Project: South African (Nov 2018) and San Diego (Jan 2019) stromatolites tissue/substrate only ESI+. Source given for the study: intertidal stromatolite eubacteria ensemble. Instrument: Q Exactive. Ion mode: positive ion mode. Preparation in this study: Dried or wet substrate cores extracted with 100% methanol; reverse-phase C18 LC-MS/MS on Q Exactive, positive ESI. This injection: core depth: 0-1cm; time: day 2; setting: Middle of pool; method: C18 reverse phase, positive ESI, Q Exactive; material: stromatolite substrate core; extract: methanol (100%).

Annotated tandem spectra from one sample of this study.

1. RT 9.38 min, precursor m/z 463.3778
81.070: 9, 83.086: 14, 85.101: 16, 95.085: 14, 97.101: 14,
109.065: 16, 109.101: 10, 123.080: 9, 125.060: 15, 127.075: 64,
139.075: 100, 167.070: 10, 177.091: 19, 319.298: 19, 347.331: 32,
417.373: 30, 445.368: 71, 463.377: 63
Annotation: Main product ions: 445.368 C29H49O3+, 417.373 C28H49O2+, 347.331 C24H43O+, 177.091 C11H13O2+, 139.075 C8H11O2+, 127.075 C7H11O2+. Ion formula C29H51O4+; adduct and structure open. Estimated probability 0.99.

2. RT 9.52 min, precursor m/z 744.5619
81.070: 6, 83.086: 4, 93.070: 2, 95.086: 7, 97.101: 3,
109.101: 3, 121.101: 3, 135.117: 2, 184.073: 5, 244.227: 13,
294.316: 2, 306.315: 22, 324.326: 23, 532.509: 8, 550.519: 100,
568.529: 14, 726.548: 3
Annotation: Ion C41H78NO10+, likely [M+H]+ of C41H77NO10; structure open. Estimated probability 0.94.
Chance of each structure for C41H77NO10 [M+H]+: CCCCCCCCCCCCC(O)C(=O)NC(COC1OC(C(=O)O)C(O)C(O)C1O)C(O)CCCCCCCCCC1CC1CCCCCC: 0.50; other: 0.50

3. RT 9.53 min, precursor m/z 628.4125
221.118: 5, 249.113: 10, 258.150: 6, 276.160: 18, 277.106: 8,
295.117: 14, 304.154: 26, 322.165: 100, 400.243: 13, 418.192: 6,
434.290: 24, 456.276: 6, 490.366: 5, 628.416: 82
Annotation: Unknown.

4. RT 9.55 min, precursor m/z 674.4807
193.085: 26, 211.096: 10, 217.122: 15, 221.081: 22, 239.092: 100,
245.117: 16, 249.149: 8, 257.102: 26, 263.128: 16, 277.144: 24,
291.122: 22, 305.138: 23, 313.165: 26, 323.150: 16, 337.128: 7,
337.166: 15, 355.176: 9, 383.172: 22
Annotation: Not annotated.

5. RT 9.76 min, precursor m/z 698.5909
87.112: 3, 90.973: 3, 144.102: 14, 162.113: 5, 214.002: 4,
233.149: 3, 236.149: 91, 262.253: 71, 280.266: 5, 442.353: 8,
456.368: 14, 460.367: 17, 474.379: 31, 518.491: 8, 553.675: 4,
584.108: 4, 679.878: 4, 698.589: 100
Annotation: DGTS or DGTA betaine lipid; DGTS 31:0; C41H79NO7; [M+H]+. Sum composition; the individual chains are not resolved.

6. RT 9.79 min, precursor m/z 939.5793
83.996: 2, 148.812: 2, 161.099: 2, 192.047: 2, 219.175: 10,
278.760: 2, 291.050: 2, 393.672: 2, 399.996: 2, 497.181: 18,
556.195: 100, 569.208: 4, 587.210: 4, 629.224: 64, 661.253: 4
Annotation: No confident match or formula.

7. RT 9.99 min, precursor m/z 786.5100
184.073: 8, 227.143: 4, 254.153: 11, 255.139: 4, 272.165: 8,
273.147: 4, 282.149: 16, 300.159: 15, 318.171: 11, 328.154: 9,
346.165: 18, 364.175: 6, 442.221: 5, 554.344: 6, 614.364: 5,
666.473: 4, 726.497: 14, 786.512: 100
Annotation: Not annotated.

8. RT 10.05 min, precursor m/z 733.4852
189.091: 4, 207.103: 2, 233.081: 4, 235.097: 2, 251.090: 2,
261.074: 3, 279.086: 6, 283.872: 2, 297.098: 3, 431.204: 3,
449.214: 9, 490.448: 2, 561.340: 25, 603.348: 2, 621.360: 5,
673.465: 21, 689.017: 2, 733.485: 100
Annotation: Unknown.

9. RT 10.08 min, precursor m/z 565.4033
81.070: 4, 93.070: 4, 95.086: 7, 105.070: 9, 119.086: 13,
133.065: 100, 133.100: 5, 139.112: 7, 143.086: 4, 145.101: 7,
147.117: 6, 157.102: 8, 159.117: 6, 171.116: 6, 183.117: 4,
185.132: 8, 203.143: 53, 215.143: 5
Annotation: Level 2: Canthaxanthin (Euglenanone) | C40H52O2 | [M+H]+ | CC(C=CC=C(C)C=CC1=C(C)C(=O)CCC1(C)C)=CC=CC=C(C)C=CC=C(C)C=CC1=C(C)C(=O)CCC1(C)C

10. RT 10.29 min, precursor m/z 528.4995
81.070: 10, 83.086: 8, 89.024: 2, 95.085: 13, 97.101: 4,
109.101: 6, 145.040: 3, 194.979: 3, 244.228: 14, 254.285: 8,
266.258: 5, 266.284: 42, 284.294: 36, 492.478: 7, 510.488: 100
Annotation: Peaks explained: 510.488 C32H64NO3+, 284.294 C18H38NO+, 266.284 C18H36N+, 244.228 C14H30NO2+. Ion C32H66NO4+, likely [M+H]+ of C32H65NO4; structure open. Estimated probability 1.00.

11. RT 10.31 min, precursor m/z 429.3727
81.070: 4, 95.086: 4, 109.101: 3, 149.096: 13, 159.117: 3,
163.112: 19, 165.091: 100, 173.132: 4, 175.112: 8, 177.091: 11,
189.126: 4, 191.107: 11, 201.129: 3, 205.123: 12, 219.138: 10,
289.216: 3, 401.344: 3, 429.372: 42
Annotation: Fragments: 165.091 C10H13O2+, 163.112 C11H15O+. Ion formula C29H49O2+; adduct and structure open. Estimated probability 0.98.
Chance of each structure for C29H48O2 [M+H]+: Cc1c(C)c2c(c(C)c1O)CCC(C)(C=CCC(C)CCCC(C)CCCC(C)C)O2: 0.26; other: 0.74

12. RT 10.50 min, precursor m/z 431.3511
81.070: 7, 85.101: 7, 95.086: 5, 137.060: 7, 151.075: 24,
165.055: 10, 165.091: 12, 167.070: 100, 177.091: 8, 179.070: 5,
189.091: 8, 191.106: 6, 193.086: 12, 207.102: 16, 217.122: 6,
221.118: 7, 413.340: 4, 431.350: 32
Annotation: Ion formula C28H47O3+; adduct and structure open. Estimated probability 0.99.

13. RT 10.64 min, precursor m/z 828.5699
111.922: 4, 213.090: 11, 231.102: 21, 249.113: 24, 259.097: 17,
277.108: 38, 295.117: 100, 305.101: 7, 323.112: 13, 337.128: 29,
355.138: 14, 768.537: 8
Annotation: No annotation.

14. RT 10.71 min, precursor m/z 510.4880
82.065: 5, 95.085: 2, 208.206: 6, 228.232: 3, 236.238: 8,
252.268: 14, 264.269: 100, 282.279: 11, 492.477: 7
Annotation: Fragments are those of a ceramide. Mass fits Cer 18:1;O2/14:0, C32H63NO3, as [M+H]+.

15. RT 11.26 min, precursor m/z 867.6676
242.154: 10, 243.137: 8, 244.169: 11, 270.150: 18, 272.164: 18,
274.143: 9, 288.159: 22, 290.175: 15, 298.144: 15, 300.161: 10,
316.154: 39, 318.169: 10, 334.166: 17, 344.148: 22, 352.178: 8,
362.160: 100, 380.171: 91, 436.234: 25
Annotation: Unassigned.

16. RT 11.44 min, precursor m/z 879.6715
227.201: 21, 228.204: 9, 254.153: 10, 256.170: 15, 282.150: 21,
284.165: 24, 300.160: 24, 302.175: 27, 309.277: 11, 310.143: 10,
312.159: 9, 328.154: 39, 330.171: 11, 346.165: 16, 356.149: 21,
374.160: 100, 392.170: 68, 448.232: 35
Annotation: Unassigned.

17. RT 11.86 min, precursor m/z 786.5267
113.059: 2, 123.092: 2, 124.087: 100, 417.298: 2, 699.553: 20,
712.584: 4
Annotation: Unassigned.

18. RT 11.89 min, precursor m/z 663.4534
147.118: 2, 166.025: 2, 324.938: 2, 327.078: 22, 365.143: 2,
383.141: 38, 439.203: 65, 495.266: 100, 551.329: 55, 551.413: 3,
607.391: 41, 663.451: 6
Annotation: Main product ions: 551.329 C34H48O4P+, 495.266 C30H40O4P+, 439.203 C26H32O4P+. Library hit: Tris(2,4-di-tert-butylphenyl)phosphate; C42H63O4P; [M+H]+; CC(C)(C)c1ccc(OP(=O)(Oc2ccc(C(C)(C)C)cc2C(C)(C)C)Oc2ccc(C(C)(C)C)cc2C(C)(C)C)c(C(C)(C)C)c1.

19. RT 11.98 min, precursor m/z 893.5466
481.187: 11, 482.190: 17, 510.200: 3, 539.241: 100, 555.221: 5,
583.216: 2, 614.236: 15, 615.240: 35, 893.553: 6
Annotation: Not annotated.

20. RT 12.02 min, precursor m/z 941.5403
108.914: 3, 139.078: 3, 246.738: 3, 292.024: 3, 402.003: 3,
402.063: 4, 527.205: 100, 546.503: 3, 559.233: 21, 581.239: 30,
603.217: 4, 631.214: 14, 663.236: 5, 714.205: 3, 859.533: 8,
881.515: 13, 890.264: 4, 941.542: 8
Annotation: Not annotated.

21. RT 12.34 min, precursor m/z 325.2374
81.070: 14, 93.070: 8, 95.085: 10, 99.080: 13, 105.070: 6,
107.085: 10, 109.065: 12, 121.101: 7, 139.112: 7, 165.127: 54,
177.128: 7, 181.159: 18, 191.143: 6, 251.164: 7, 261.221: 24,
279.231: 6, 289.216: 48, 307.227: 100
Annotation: Fragment formulas: 307.227 C19H31O3+, 289.216 C19H29O2+, 165.127 C11H17O+. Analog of FA 18:2;O; mass difference +27.9949, +CO. Likely C19H32O4, observed as [M+H]+. Treat the relationship as a lead only.

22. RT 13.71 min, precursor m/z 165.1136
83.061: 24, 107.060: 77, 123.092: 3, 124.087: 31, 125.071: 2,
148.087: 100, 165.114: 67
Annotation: Peaks explained: 148.087 C8H10N3+, 124.087 C6H10N3+, 107.060 C6H7N2+, 83.061 C4H7N2+. Ion formula C8H13N4+; adduct and structure open. Estimated probability 1.00.

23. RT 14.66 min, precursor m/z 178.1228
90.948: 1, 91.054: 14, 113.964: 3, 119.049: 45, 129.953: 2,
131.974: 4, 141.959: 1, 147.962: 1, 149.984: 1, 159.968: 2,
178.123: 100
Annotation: Peaks explained: 119.049 C8H7O+, 91.054 C7H7+. Ion formula C11H16NO+; adduct and structure open. Estimated probability 1.00.
Chance of each structure for C11H16NO [M]+: [(E)-2-(4-hydroxyphenyl)ethenyl]-trimethylazanium, C[N+](C)(C)C=Cc1ccc(O)cc1: 0.12; trimethyl(phenacyl)azanium, C[N+](C)(C)CC(=O)c1ccccc1: 0.10; trimethyl-(4-methylbenzoyl)azanium, Cc1ccc(C(=O)[N+](C)(C)C)cc1: 0.06; (2-formylphenyl)methyl-trimethylazanium, C[N+](C)(C)Cc1ccccc1C=O: 0.05; other: 0.67
